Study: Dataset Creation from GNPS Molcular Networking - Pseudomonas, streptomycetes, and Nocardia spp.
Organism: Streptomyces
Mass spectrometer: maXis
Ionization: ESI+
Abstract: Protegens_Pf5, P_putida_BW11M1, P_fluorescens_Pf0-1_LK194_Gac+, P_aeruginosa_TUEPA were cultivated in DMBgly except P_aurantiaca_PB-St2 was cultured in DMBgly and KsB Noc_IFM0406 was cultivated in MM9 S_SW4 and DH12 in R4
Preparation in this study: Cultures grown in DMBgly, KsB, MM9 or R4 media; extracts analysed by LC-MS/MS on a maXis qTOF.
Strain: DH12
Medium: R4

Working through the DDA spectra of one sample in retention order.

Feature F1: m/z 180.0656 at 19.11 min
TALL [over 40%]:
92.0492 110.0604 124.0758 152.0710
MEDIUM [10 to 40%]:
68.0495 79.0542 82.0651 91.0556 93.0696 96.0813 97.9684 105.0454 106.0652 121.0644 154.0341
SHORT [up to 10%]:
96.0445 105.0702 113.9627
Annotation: Ion formula C9H10NO3+; adduct and structure open.
Peak formulas, by exact mass: m/z 152.0710 C8H10NO2+; m/z 124.0758 C7H10NO+; m/z 121.0644 C8H9O+; m/z 110.0604 C6H8NO+; m/z 106.0652 C7H8N+; m/z 105.0702 C8H9+; m/z 96.0813 C6H10N+; m/z 96.0445 C5H6NO+; m/z 93.0696 C7H9+; m/z 92.0492 C6H6N+; m/z 82.0651 C5H8N+; m/z 79.0542 C6H7+; m/z 68.0495 C4H6N+

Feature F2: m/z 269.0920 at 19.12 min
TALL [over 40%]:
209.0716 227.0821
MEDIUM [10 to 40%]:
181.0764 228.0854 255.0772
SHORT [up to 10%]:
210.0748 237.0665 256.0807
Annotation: Ion C15H13N2O3+, likely [M+H]+ of C15H12N2O3; structure open. Class: Harmala alkaloids.
Peak formulas, by exact mass: m/z 255.0772 C14H11N2O3+; m/z 237.0665 C14H9N2O2+; m/z 227.0821 C13H11N2O2+; m/z 209.0716 C13H9N2O+; m/z 181.0764 C12H9N2+
Possible structures for C15H12N2O3 [M+H]+ (probability): COC(=O)c1cc2c([nH]c3ccccc32)c(C(C)=O)n1, p=0.14; COC(=O)c1cc2c([nH]c3ccccc32)c(C=CO)n1 (in silico), p=0.09; COC(=O)c1nc(C=O)c2[nH]c3ccccc3c2c1C, p=0.06; not listed, p=0.71

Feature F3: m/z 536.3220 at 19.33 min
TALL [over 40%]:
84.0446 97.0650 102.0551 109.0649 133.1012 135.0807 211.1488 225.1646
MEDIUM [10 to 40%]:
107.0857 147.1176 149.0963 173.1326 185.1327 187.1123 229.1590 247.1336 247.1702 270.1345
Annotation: Ion formula C29H46NO8+; adduct and structure open.
Peak formulas, by exact mass: m/z 270.1345 C13H20NO5+; m/z 247.1702 C16H23O2+; m/z 247.1336 C15H19O3+; m/z 229.1590 C16H21O+; m/z 225.1646 C17H21+; m/z 211.1488 C16H19+; m/z 187.1123 C13H15O+; m/z 185.1327 C14H17+; m/z 173.1326 C13H17+; m/z 149.0963 C10H13O+; m/z 147.1176 C11H15+; m/z 135.0807 C9H11O+; m/z 133.1012 C10H13+; m/z 109.0649 C7H9O+; m/z 107.0857 C8H11+; m/z 102.0551 C4H8NO2+; m/z 97.0650 C6H9O+; m/z 84.0446 C4H6NO+

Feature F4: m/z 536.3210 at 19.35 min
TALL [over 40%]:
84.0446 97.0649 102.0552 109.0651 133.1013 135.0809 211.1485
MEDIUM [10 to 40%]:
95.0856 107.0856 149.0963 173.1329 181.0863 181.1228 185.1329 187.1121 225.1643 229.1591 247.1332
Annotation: Ion formula C29H46NO8+; adduct and structure open.
Peak formulas, by exact mass: m/z 247.1332 C15H19O3+; m/z 229.1591 C16H21O+; m/z 225.1643 C17H21+; m/z 211.1485 C16H19+; m/z 187.1121 C13H15O+; m/z 185.1329 C14H17+; m/z 181.1228 C11H17O2+; m/z 181.0863 C10H13O3+; m/z 173.1329 C13H17+; m/z 149.0963 C10H13O+; m/z 135.0809 C9H11O+; m/z 133.1013 C10H13+; m/z 109.0651 C7H9O+; m/z 107.0856 C8H11+; m/z 102.0552 C4H8NO2+; m/z 97.0649 C6H9O+; m/z 95.0856 C7H11+; m/z 84.0446 C4H6NO+

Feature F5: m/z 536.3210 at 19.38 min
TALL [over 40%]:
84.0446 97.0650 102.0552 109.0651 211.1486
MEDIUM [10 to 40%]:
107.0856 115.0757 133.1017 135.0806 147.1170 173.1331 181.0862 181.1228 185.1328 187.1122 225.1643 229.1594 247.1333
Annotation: Ion formula C29H46NO8+; adduct and structure open.
Peak formulas, by exact mass: m/z 247.1333 C15H19O3+; m/z 229.1594 C16H21O+; m/z 225.1643 C17H21+; m/z 211.1486 C16H19+; m/z 187.1122 C13H15O+; m/z 185.1328 C14H17+; m/z 181.1228 C11H17O2+; m/z 181.0862 C10H13O3+; m/z 173.1331 C13H17+; m/z 147.1170 C11H15+; m/z 135.0806 C9H11O+; m/z 133.1017 C10H13+; m/z 115.0757 C6H11O2+; m/z 109.0651 C7H9O+; m/z 107.0856 C8H11+; m/z 102.0552 C4H8NO2+; m/z 97.0650 C6H9O+; m/z 84.0446 C4H6NO+

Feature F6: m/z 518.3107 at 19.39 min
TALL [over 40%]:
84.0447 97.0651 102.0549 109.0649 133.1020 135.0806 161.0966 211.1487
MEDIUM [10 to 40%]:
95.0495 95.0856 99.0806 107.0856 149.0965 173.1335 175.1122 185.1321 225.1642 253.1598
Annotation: Ion C29H44NO7+, likely [M+H]+ of C29H43NO7; structure open.
Peak formulas, by exact mass: m/z 253.1598 C18H21O+; m/z 225.1642 C17H21+; m/z 211.1487 C16H19+; m/z 185.1321 C14H17+; m/z 175.1122 C12H15O+; m/z 173.1335 C13H17+; m/z 161.0966 C11H13O+; m/z 149.0965 C10H13O+; m/z 135.0806 C9H11O+; m/z 133.1020 C10H13+; m/z 109.0649 C7H9O+; m/z 107.0856 C8H11+; m/z 102.0549 C4H8NO2+; m/z 99.0806 C6H11O+; m/z 97.0651 C6H9O+; m/z 95.0856 C7H11+; m/z 95.0495 C6H7O+; m/z 84.0447 C4H6NO+

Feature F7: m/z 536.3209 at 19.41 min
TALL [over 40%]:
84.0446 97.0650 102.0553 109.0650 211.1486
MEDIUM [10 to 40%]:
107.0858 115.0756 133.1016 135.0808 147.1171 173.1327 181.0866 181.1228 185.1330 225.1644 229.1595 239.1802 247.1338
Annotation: Ion formula C29H46NO8+; adduct and structure open.
Peak formulas, by exact mass: m/z 247.1338 C15H19O3+; m/z 239.1802 C18H23+; m/z 229.1595 C16H21O+; m/z 225.1644 C17H21+; m/z 211.1486 C16H19+; m/z 185.1330 C14H17+; m/z 181.1228 C11H17O2+; m/z 181.0866 C10H13O3+; m/z 173.1327 C13H17+; m/z 147.1171 C11H15+; m/z 135.0808 C9H11O+; m/z 133.1016 C10H13+; m/z 115.0756 C6H11O2+; m/z 109.0650 C7H9O+; m/z 107.0858 C8H11+; m/z 102.0553 C4H8NO2+; m/z 97.0650 C6H9O+; m/z 84.0446 C4H6NO+

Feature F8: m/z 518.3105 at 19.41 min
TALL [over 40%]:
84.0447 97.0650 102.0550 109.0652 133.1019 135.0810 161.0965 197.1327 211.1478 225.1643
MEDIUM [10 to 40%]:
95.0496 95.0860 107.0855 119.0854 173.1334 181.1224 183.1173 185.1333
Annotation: Ion C29H44NO7+, likely [M+H]+ of C29H43NO7; structure open.
Peak formulas, by exact mass: m/z 225.1643 C17H21+; m/z 211.1478 C16H19+; m/z 197.1327 C15H17+; m/z 185.1333 C14H17+; m/z 183.1173 C14H15+; m/z 181.1224 C11H17O2+; m/z 173.1334 C13H17+; m/z 161.0965 C11H13O+; m/z 135.0810 C9H11O+; m/z 133.1019 C10H13+; m/z 119.0854 C9H11+; m/z 109.0652 C7H9O+; m/z 107.0855 C8H11+; m/z 102.0550 C4H8NO2+; m/z 97.0650 C6H9O+; m/z 95.0860 C7H11+; m/z 95.0496 C6H7O+; m/z 84.0447 C4H6NO+

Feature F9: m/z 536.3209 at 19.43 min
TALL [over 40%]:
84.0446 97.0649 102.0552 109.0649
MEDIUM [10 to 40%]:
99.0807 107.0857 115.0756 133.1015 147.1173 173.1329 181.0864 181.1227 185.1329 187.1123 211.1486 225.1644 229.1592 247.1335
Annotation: Ion formula C29H46NO8+; adduct and structure open.
Peak formulas, by exact mass: m/z 247.1335 C15H19O3+; m/z 229.1592 C16H21O+; m/z 225.1644 C17H21+; m/z 211.1486 C16H19+; m/z 187.1123 C13H15O+; m/z 185.1329 C14H17+; m/z 181.1227 C11H17O2+; m/z 181.0864 C10H13O3+; m/z 173.1329 C13H17+; m/z 147.1173 C11H15+; m/z 133.1015 C10H13+; m/z 115.0756 C6H11O2+; m/z 109.0649 C7H9O+; m/z 107.0857 C8H11+; m/z 102.0552 C4H8NO2+; m/z 99.0807 C6H11O+; m/z 97.0649 C6H9O+; m/z 84.0446 C4H6NO+

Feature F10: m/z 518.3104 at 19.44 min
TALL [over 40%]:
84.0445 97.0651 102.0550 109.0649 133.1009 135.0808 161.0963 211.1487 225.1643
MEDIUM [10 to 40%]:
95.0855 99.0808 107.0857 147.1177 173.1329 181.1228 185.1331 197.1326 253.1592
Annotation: Ion C29H44NO7+, likely [M+H]+ of C29H43NO7; structure open.
Peak formulas, by exact mass: m/z 253.1592 C18H21O+; m/z 225.1643 C17H21+; m/z 211.1487 C16H19+; m/z 197.1326 C15H17+; m/z 185.1331 C14H17+; m/z 181.1228 C11H17O2+; m/z 173.1329 C13H17+; m/z 161.0963 C11H13O+; m/z 147.1177 C11H15+; m/z 135.0808 C9H11O+; m/z 133.1009 C10H13+; m/z 109.0649 C7H9O+; m/z 107.0857 C8H11+; m/z 102.0550 C4H8NO2+; m/z 99.0808 C6H11O+; m/z 97.0651 C6H9O+; m/z 95.0855 C7H11+; m/z 84.0445 C4H6NO+

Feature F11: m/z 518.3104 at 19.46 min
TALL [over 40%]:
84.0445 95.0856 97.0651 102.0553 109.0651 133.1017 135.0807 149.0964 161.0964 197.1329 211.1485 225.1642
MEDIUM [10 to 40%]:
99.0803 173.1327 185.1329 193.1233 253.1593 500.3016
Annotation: Ion C29H44NO7+, likely [M+H]+ of C29H43NO7; structure open.
Peak formulas, by exact mass: m/z 500.3016 C29H42NO6+; m/z 253.1593 C18H21O+; m/z 225.1642 C17H21+; m/z 211.1485 C16H19+; m/z 197.1329 C15H17+; m/z 193.1233 C12H17O2+; m/z 185.1329 C14H17+; m/z 173.1327 C13H17+; m/z 161.0964 C11H13O+; m/z 149.0964 C10H13O+; m/z 135.0807 C9H11O+; m/z 133.1017 C10H13+; m/z 109.0651 C7H9O+; m/z 102.0553 C4H8NO2+; m/z 99.0803 C6H11O+; m/z 97.0651 C6H9O+; m/z 95.0856 C7H11+; m/z 84.0445 C4H6NO+

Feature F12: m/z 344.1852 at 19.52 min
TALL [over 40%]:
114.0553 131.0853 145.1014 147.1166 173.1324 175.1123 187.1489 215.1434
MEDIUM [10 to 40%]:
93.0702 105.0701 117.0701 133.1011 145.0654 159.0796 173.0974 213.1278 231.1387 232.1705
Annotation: Ion formula C20H26NO4+; adduct and structure open.
Peak formulas, by exact mass: m/z 232.1705 C15H22NO+; m/z 231.1387 C15H19O2+; m/z 215.1434 C15H19O+; m/z 213.1278 C15H17O+; m/z 187.1489 C14H19+; m/z 175.1123 C12H15O+; m/z 173.1324 C13H17+; m/z 173.0974 C12H13O+; m/z 147.1166 C11H15+; m/z 145.1014 C11H13+; m/z 145.0654 C10H9O+; m/z 133.1011 C10H13+; m/z 131.0853 C10H11+; m/z 117.0701 C9H9+; m/z 114.0553 C5H8NO2+; m/z 105.0701 C8H9+; m/z 93.0702 C7H9+

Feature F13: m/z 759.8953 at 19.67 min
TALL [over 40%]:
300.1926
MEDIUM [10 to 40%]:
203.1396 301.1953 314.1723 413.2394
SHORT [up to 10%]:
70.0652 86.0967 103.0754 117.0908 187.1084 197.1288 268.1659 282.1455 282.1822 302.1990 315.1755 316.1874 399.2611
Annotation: No confident match or formula.

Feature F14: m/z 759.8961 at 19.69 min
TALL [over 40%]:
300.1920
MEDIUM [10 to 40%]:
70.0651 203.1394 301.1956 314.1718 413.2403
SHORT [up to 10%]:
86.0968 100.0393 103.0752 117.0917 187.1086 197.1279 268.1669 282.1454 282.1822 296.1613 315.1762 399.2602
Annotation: No confident match or formula.

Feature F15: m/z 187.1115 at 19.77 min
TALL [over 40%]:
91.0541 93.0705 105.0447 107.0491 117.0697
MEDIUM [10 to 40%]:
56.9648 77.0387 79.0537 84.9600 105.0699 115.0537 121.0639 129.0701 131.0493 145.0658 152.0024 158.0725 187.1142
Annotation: Ion formula C13H15O+; adduct and structure open.
Peak formulas, by exact mass: m/z 187.1142 C13H15O+ (precursor); m/z 158.0725 C11H10O+•; m/z 145.0658 C10H9O+; m/z 131.0493 C9H7O+; m/z 129.0701 C10H9+; m/z 117.0697 C9H9+; m/z 115.0537 C9H7+; m/z 107.0491 C7H7O+; m/z 105.0699 C8H9+; m/z 93.0705 C7H9+; m/z 91.0541 C7H7+; m/z 79.0537 C6H7+; m/z 77.0387 C6H5+

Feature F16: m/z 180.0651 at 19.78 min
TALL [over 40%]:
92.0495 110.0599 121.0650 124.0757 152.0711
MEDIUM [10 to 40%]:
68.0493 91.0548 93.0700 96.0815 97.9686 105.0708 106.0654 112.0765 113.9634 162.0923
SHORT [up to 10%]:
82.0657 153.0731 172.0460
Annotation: Ion formula C9H10NO3+; adduct and structure open.
Peak formulas, by exact mass: m/z 152.0711 C8H10NO2+; m/z 124.0757 C7H10NO+; m/z 121.0650 C8H9O+; m/z 110.0599 C6H8NO+; m/z 106.0654 C7H8N+; m/z 105.0708 C8H9+; m/z 96.0815 C6H10N+; m/z 93.0700 C7H9+; m/z 92.0495 C6H6N+; m/z 91.0548 C7H7+; m/z 82.0657 C5H8N+; m/z 68.0493 C4H6N+

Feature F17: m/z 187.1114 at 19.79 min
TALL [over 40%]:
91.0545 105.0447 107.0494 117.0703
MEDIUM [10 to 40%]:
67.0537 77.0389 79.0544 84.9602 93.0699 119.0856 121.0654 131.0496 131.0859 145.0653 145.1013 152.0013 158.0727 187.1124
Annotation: Ion formula C13H15O+; adduct and structure open.
Peak formulas, by exact mass: m/z 187.1124 C13H15O+ (precursor); m/z 158.0727 C11H10O+•; m/z 145.1013 C11H13+; m/z 145.0653 C10H9O+; m/z 131.0859 C10H11+; m/z 131.0496 C9H7O+; m/z 121.0654 C8H9O+; m/z 119.0856 C9H11+; m/z 117.0703 C9H9+; m/z 107.0494 C7H7O+; m/z 93.0699 C7H9+; m/z 91.0545 C7H7+; m/z 79.0544 C6H7+; m/z 77.0389 C6H5+; m/z 67.0537 C5H7+

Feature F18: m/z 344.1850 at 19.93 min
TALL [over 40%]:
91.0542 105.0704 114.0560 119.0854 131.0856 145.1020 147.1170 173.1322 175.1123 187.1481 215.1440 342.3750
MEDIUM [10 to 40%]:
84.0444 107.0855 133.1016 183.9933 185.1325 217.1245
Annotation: Ion formula C20H26NO4+; adduct and structure open.
Peak formulas, by exact mass: m/z 215.1440 C15H19O+; m/z 187.1481 C14H19+; m/z 185.1325 C14H17+; m/z 175.1123 C12H15O+; m/z 173.1322 C13H17+; m/z 147.1170 C11H15+; m/z 145.1020 C11H13+; m/z 133.1016 C10H13+; m/z 131.0856 C10H11+; m/z 119.0854 C9H11+; m/z 114.0560 C5H8NO2+; m/z 107.0855 C8H11+; m/z 105.0704 C8H9+; m/z 91.0542 C7H7+; m/z 84.0444 C4H6NO+

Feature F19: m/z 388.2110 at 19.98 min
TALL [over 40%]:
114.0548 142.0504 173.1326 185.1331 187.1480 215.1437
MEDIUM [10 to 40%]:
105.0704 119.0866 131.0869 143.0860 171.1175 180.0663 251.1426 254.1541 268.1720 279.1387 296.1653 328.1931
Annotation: Ion formula C22H30NO5+; adduct and structure open.
Peak formulas, by exact mass: m/z 296.1653 C19H22NO2+; m/z 279.1387 C19H19O2+; m/z 254.1541 C17H20NO+; m/z 251.1426 C18H19O+; m/z 215.1437 C15H19O+; m/z 187.1480 C14H19+; m/z 185.1331 C14H17+; m/z 180.0663 C9H10NO3+; m/z 173.1326 C13H17+; m/z 171.1175 C13H15+; m/z 143.0860 C11H11+; m/z 142.0504 C6H8NO3+; m/z 119.0866 C9H11+; m/z 114.0548 C5H8NO2+; m/z 105.0704 C8H9+

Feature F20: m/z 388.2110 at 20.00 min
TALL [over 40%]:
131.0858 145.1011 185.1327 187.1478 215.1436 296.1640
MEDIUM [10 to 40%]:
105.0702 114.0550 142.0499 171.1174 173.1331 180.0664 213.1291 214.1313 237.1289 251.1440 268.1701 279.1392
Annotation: Ion formula C22H30NO5+; adduct and structure open.
Peak formulas, by exact mass: m/z 296.1640 C19H22NO2+; m/z 279.1392 C19H19O2+; m/z 268.1701 C18H22NO+; m/z 251.1440 C18H19O+; m/z 215.1436 C15H19O+; m/z 187.1478 C14H19+; m/z 185.1327 C14H17+; m/z 180.0664 C9H10NO3+; m/z 173.1331 C13H17+; m/z 171.1174 C13H15+; m/z 145.1011 C11H13+; m/z 142.0499 C6H8NO3+; m/z 131.0858 C10H11+; m/z 114.0550 C5H8NO2+; m/z 105.0702 C8H9+

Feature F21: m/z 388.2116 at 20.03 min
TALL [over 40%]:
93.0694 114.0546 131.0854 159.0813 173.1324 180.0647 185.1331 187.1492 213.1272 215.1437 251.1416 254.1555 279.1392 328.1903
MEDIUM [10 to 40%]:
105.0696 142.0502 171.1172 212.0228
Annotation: Ion formula C22H30NO5+; adduct and structure open.
Peak formulas, by exact mass: m/z 328.1903 C20H26NO3+; m/z 279.1392 C19H19O2+; m/z 254.1555 C17H20NO+; m/z 215.1437 C15H19O+; m/z 213.1272 C15H17O+; m/z 187.1492 C14H19+; m/z 185.1331 C14H17+; m/z 173.1324 C13H17+; m/z 171.1172 C13H15+; m/z 159.0813 C11H11O+; m/z 142.0502 C6H8NO3+; m/z 131.0854 C10H11+; m/z 114.0546 C5H8NO2+; m/z 105.0696 C8H9+; m/z 93.0694 C7H9+

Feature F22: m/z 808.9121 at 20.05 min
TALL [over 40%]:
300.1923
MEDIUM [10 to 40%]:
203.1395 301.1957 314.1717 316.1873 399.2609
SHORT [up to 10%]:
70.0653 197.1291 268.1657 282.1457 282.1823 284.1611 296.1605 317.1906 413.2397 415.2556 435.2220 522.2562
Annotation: No annotation.

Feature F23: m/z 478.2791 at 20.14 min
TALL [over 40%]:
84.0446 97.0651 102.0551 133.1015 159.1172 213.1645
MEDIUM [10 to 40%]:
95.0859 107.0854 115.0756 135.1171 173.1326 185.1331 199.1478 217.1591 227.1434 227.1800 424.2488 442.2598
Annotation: Ion C26H40NO7+, likely [M+H]+ of C26H39NO7; structure open.
Peak formulas, by exact mass: m/z 442.2598 C26H36NO5+; m/z 424.2488 C26H34NO4+; m/z 227.1800 C17H23+; m/z 227.1434 C16H19O+; m/z 217.1591 C15H21O+; m/z 213.1645 C16H21+; m/z 199.1478 C15H19+; m/z 185.1331 C14H17+; m/z 173.1326 C13H17+; m/z 159.1172 C12H15+; m/z 135.1171 C10H15+; m/z 133.1015 C10H13+; m/z 115.0756 C6H11O2+; m/z 107.0854 C8H11+; m/z 102.0551 C4H8NO2+; m/z 97.0651 C6H9O+; m/z 95.0859 C7H11+; m/z 84.0446 C4H6NO+

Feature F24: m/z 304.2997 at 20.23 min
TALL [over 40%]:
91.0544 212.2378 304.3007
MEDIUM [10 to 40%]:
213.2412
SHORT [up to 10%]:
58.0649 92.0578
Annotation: Benzododecinium, CCCCCCCCCCCC[N+](C)(C)Cc1ccccc1 or a close isomer (C21H38N, [M]+). Class: Benzene and substituted derivatives.
Peak formulas, by exact mass: m/z 304.3007 C21H38N+ (precursor); m/z 212.2378 C14H30N+; m/z 91.0544 C7H7+; m/z 58.0649 C3H8N+
Possible structures for C21H38N [M]+ (probability): Benzododecinium, CCCCCCCCCCCC[N+](C)(C)Cc1ccccc1, p=0.93; not listed, p=0.07

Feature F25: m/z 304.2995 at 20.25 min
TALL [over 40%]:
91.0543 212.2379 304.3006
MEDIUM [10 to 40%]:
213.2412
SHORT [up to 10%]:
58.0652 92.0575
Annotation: Benzododecinium, CCCCCCCCCCCC[N+](C)(C)Cc1ccccc1 or a close isomer (C21H38N, [M]+).
Peak formulas, by exact mass: m/z 304.3006 C21H38N+ (precursor); m/z 212.2379 C14H30N+; m/z 91.0543 C7H7+; m/z 58.0652 C3H8N+
Possible structures for C21H38N [M]+ (probability): Benzododecinium, CCCCCCCCCCCC[N+](C)(C)Cc1ccccc1, p=0.94; not listed, p=0.06

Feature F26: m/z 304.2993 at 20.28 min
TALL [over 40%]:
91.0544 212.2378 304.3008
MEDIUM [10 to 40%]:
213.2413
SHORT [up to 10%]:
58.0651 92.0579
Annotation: Benzododecinium, CCCCCCCCCCCC[N+](C)(C)Cc1ccccc1 or a close isomer (C21H38N, [M]+). Class: Benzene and substituted derivatives.
Peak formulas, by exact mass: m/z 304.3008 C21H38N+ (precursor); m/z 212.2378 C14H30N+; m/z 91.0544 C7H7+; m/z 58.0651 C3H8N+
Possible structures for C21H38N [M]+ (probability): Benzododecinium, CCCCCCCCCCCC[N+](C)(C)Cc1ccccc1, p=0.94; not listed, p=0.06

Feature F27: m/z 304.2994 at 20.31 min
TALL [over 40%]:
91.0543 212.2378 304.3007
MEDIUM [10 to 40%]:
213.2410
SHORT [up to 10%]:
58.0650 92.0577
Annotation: Ion formula C21H38N+; adduct and structure open. Class: Benzene and substituted derivatives.
Peak formulas, by exact mass: m/z 304.3007 C21H38N+ (precursor); m/z 212.2378 C14H30N+; m/z 91.0543 C7H7+; m/z 58.0650 C3H8N+

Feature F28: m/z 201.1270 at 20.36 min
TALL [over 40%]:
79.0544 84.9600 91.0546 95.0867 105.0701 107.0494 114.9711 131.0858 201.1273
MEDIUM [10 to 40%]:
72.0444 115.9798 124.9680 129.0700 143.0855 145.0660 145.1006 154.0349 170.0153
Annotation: Ion formula C14H17O+; adduct and structure open.
Peak formulas, by exact mass: m/z 201.1273 C14H17O+ (precursor); m/z 145.1006 C11H13+; m/z 145.0660 C10H9O+; m/z 143.0855 C11H11+; m/z 131.0858 C10H11+; m/z 129.0700 C10H9+; m/z 107.0494 C7H7O+; m/z 105.0701 C8H9+; m/z 95.0867 C7H11+; m/z 91.0546 C7H7+; m/z 79.0544 C6H7+

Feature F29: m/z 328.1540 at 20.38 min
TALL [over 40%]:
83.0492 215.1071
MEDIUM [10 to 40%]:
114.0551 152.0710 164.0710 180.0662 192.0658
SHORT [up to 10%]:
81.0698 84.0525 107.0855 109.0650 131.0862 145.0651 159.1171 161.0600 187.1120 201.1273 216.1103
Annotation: Ion formula C19H22NO4+; adduct and structure open.
Peak formulas, by exact mass: m/z 215.1071 C14H15O2+; m/z 201.1273 C14H17O+; m/z 192.0658 C10H10NO3+; m/z 180.0662 C9H10NO3+; m/z 164.0710 C9H10NO2+; m/z 159.1171 C12H15+; m/z 152.0710 C8H10NO2+; m/z 145.0651 C10H9O+; m/z 131.0862 C10H11+; m/z 114.0551 C5H8NO2+; m/z 109.0650 C7H9O+; m/z 107.0855 C8H11+; m/z 83.0492 C5H7O+; m/z 81.0698 C6H9+
